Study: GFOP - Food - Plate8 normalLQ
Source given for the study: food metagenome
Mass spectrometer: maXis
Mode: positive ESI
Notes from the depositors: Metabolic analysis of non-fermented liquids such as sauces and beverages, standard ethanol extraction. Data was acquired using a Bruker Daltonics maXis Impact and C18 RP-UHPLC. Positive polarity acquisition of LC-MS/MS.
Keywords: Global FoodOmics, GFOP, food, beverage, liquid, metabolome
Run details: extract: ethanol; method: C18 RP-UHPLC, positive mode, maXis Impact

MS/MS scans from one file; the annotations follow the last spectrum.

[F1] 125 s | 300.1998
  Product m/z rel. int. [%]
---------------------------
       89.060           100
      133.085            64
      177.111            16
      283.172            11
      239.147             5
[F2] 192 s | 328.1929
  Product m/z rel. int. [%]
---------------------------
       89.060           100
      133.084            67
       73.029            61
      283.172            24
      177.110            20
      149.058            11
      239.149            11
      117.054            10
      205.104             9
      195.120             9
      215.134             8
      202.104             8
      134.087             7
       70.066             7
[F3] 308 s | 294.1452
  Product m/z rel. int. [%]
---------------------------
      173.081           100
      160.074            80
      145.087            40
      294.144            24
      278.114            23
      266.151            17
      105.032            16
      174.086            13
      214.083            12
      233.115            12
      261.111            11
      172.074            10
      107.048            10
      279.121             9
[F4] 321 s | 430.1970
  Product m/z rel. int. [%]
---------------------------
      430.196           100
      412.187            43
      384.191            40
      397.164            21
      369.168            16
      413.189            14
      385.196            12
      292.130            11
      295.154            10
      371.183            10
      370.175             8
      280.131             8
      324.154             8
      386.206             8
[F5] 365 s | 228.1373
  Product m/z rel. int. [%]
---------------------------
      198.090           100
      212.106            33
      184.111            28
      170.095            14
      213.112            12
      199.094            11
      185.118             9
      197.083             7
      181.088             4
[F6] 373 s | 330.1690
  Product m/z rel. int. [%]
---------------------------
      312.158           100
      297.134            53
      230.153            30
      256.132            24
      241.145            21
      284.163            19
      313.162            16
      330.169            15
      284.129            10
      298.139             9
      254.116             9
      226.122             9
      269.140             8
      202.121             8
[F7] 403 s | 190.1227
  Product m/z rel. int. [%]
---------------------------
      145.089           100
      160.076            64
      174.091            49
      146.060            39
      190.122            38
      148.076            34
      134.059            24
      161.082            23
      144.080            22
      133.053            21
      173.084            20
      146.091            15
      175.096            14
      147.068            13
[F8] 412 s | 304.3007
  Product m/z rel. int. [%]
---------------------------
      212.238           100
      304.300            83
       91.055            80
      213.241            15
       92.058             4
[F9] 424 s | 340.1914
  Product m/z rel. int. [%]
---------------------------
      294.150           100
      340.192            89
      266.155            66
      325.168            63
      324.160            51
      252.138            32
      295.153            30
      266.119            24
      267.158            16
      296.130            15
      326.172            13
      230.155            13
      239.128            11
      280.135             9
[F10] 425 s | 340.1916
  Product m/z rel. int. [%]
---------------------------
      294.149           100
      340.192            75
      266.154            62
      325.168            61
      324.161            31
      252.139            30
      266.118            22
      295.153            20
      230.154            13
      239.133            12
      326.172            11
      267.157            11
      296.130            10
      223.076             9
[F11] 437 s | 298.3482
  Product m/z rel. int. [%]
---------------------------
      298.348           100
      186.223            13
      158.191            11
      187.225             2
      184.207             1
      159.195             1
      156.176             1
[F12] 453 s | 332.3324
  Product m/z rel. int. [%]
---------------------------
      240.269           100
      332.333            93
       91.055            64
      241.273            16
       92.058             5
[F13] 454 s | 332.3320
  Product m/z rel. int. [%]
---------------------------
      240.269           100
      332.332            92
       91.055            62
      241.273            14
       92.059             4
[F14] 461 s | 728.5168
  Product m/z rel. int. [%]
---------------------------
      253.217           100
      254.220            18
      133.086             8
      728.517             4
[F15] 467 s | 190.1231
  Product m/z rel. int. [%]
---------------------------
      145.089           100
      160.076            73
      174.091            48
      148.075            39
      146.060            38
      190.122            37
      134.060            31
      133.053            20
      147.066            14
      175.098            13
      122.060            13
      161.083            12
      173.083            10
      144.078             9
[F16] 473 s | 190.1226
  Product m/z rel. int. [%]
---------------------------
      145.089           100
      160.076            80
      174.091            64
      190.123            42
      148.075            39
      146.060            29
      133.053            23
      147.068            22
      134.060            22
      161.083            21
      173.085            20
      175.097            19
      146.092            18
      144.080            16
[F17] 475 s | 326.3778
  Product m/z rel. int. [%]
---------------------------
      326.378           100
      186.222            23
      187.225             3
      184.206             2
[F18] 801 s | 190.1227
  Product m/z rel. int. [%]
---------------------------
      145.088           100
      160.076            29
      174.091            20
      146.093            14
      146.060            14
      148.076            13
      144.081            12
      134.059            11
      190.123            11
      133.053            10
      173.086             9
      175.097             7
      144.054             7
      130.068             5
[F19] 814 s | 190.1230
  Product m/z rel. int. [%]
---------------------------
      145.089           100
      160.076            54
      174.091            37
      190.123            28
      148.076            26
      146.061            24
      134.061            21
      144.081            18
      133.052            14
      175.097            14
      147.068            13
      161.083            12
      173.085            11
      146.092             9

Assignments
F1 (300.1998): C12H26O7, seen as [M+NH4]+; assigned to Hexaethylene glycol, OCCOCCOCCOCCOCCOCCO. Likely class: Organooxygen compounds.
Ranked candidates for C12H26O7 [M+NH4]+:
- Hexaethylene glycol, OCCOCCOCCOCCOCCOCCO: 94%
- other: 6%
Assigned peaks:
- 133.085: C6H13O3+
- 89.060: C4H9O2+
F2 (328.1929): The ion is C20H26NO3+.
Assigned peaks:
- 73.029: C3H5O2+
- 70.066: C4H8N+
F3 (294.1452): Level 4: C14H19N3O4 | [M+H]+.
Assigned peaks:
- 294.144: C14H20N3O4+ (precursor)
- 278.114: C13H16N3O4+
- 266.151: C13H20N3O3+
- 261.111: C13H15N3O3+•
- 233.115: C12H15N3O2+•
- 214.083: C8H12N3O4+
- 173.081: C8H13O4+
- 145.087: C7H13O3+
F4 (430.1970): Formula C22H27N3O6 ([M+H]+), rings plus double bonds: 11. No structure assigned.
Assigned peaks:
- 430.196: C22H28N3O6+ (precursor)
- 412.187: C22H26N3O5+
- 397.164: C21H23N3O5+•
- 386.206: C21H28N3O4+
- 384.191: C21H26N3O4+
- 370.175: C20H24N3O4+
- 324.154: C15H22N3O5+
- 295.154: C16H23O5+
- 292.130: C14H18N3O4+
F5 (228.1373): The ion is C15H18NO+.
Assigned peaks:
- 212.106: C14H14NO+
- 198.090: C13H12NO+
- 184.111: C13H14N+
- 170.095: C12H12N+
F6 (330.1690): Formula C19H23NO4 ([M+H]+), rings plus double bonds: 9. No structure assigned.
Assigned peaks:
- 330.169: C19H24NO4+ (precursor)
- 312.158: C19H22NO3+
- 297.134: C18H19NO3+•
- 284.163: C18H22NO2+
- 284.129: C17H18NO3+
- 256.132: C16H18NO2+
- 254.116: C16H16NO2+
- 241.145: C16H19NO+•
- 230.153: C15H20NO+
- 226.122: C15H16NO+
F7 (190.1227): Likely formula C12H15NO ([M+H]+, ion C12H16NO+).
Ranked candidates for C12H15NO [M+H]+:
- 2,2,4-trimethyl-1H-quinolin-6-ol, CC1=CC(C)(C)Nc2ccc(O)cc21: 17%
- 2,2,4-trimethyl-1H-quinolin-7-ol, CC1=CC(C)(C)Nc2cc(O)ccc21: 7%
- other: 76%
Assigned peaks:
- 190.122: C12H16NO+ (precursor)
- 174.091: C11H12NO+
- 160.076: C10H10NO+
- 148.076: C9H10NO+
- 147.068: C9H9NO+•
- 146.060: C9H8NO+
- 145.089: C10H11N+•
- 144.080: C10H10N+
- 134.059: C8H8NO+
- 133.053: C8H7NO+•
F8 (304.3007): [M]+ of C21H38N: Benzododecinium, CCCCCCCCCCCC[N+](C)(C)Cc1ccccc1, or an isomer much like it. Likely class: Benzene and substituted derivatives.
Ranked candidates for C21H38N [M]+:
- Benzododecinium, CCCCCCCCCCCC[N+](C)(C)Cc1ccccc1: 97%
- other: 3%
Assigned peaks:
- 304.300: C21H38N+ (precursor)
- 212.238: C14H30N+
- 91.055: C7H7+
F9 (340.1914): Tentative composition C21H26NO3+.
Assigned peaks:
- 340.192: C21H26NO3+ (precursor)
- 325.168: C20H23NO3+•
- 324.160: C20H22NO3+
- 296.130: C18H18NO3+
- 294.150: C19H20NO2+
- 280.135: C18H18NO2+
- 266.155: C18H20NO+
- 266.119: C17H16NO2+
- 252.138: C17H18NO+
- 230.155: C15H20NO+
F10 (340.1916): Tentative composition C21H26NO3+.
Assigned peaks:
- 340.192: C21H26NO3+ (precursor)
- 325.168: C20H23NO3+•
- 324.161: C20H22NO3+
- 296.130: C18H18NO3+
- 294.149: C19H20NO2+
- 266.154: C18H20NO+
- 266.118: C17H16NO2+
- 252.139: C17H18NO+
- 230.154: C15H20NO+
- 223.076: C15H11O2+
F11 (298.3482): The ion is C20H44N+. Likely class: Organonitrogen compounds.
Assigned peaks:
- 298.348: C20H44N+ (precursor)
- 186.223: C12H28N+
- 184.207: C12H26N+
- 158.191: C10H24N+
- 156.176: C10H22N+
F12 (332.3324): [M]+ of C23H42N: Benzyl-dimethyl-tetradecylammonium, CCCCCCCCCCCCCC[N+](C)(C)Cc1ccccc1, or an isomer much like it. Likely class: Benzene and substituted derivatives.
Ranked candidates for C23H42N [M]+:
- Benzyl-dimethyl-tetradecylammonium, CCCCCCCCCCCCCC[N+](C)(C)Cc1ccccc1: 97%
- other: 3%
Assigned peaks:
- 332.333: C23H42N+ (precursor)
- 240.269: C16H34N+
- 91.055: C7H7+
F13 (332.3320): [M]+ of C23H42N: Benzyl-dimethyl-tetradecylammonium, CCCCCCCCCCCCCC[N+](C)(C)Cc1ccccc1, or an isomer much like it. Likely class: Benzene and substituted derivatives.
Ranked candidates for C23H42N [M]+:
- Benzyl-dimethyl-tetradecylammonium, CCCCCCCCCCCCCC[N+](C)(C)Cc1ccccc1: 97%
- other: 3%
Assigned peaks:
- 332.332: C23H42N+ (precursor)
- 240.269: C16H34N+
- 91.055: C7H7+
F14 (728.5168): No annotation.
F15 (190.1231): Likely formula C12H15NO ([M+H]+, ion C12H16NO+).
Ranked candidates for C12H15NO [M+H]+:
- 2,2,4-trimethyl-1H-quinolin-6-ol, CC1=CC(C)(C)Nc2ccc(O)cc21: 17%
- 2,2,4-trimethyl-1H-quinolin-7-ol, CC1=CC(C)(C)Nc2cc(O)ccc21: 7%
- other: 76%
Assigned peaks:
- 190.122: C12H16NO+ (precursor)
- 174.091: C11H12NO+
- 161.083: C10H11NO+•
- 160.076: C10H10NO+
- 148.075: C9H10NO+
- 146.060: C9H8NO+
- 145.089: C10H11N+•
- 134.060: C8H8NO+
- 133.053: C8H7NO+•
- 122.060: C7H8NO+
F16 (190.1226): Likely formula C12H15NO ([M+H]+, ion C12H16NO+).
Ranked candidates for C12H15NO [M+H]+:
- 2,2,4-trimethyl-1H-quinolin-6-ol, CC1=CC(C)(C)Nc2ccc(O)cc21: 17%
- 2,2,4-trimethyl-1H-quinolin-7-ol, CC1=CC(C)(C)Nc2cc(O)ccc21: 7%
- other: 76%
Assigned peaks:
- 190.123: C12H16NO+ (precursor)
- 174.091: C11H12NO+
- 161.083: C10H11NO+•
- 160.076: C10H10NO+
- 148.075: C9H10NO+
- 147.068: C9H9NO+•
- 146.060: C9H8NO+
- 145.089: C10H11N+•
- 144.080: C10H10N+
- 134.060: C8H8NO+
- 133.053: C8H7NO+•
F17 (326.3778): [M]+ of C22H48N: Didecyl-dimethylammonium, CCCCCCCCCC[N+](C)(C)CCCCCCCCCC, or an isomer much like it. Likely class: Organonitrogen compounds.
Ranked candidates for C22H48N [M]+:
- Didecyl-dimethylammonium, CCCCCCCCCC[N+](C)(C)CCCCCCCCCC: 96%
- other: 4%
Assigned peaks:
- 326.378: C22H48N+ (precursor)
- 186.222: C12H28N+
- 184.206: C12H26N+
F18 (190.1227): Likely formula C12H15NO ([M+H]+, ion C12H16NO+).
Ranked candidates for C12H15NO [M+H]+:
- 2,2,4-trimethyl-1H-quinolin-6-ol, CC1=CC(C)(C)Nc2ccc(O)cc21: 17%
- 2,2,4-trimethyl-1H-quinolin-7-ol, CC1=CC(C)(C)Nc2cc(O)ccc21: 7%
- other: 76%
Assigned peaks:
- 190.123: C12H16NO+ (precursor)
- 174.091: C11H12NO+
- 160.076: C10H10NO+
- 148.076: C9H10NO+
- 146.060: C9H8NO+
- 145.088: C10H11N+•
- 144.081: C10H10N+
- 134.059: C8H8NO+
F19 (190.1230): Likely formula C12H15NO ([M+H]+, ion C12H16NO+).
Ranked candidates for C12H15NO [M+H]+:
- 2,2,4-trimethyl-1H-quinolin-6-ol, CC1=CC(C)(C)Nc2ccc(O)cc21: 17%
- 2,2,4-trimethyl-1H-quinolin-7-ol, CC1=CC(C)(C)Nc2cc(O)ccc21: 7%
- other: 76%
Assigned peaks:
- 190.123: C12H16NO+ (precursor)
- 174.091: C11H12NO+
- 161.083: C10H11NO+•
- 160.076: C10H10NO+
- 148.076: C9H10NO+
- 147.068: C9H9NO+•
- 146.061: C9H8NO+
- 145.089: C10H11N+•
- 144.081: C10H10N+
- 134.061: C8H8NO+
- 133.052: C8H7NO+•
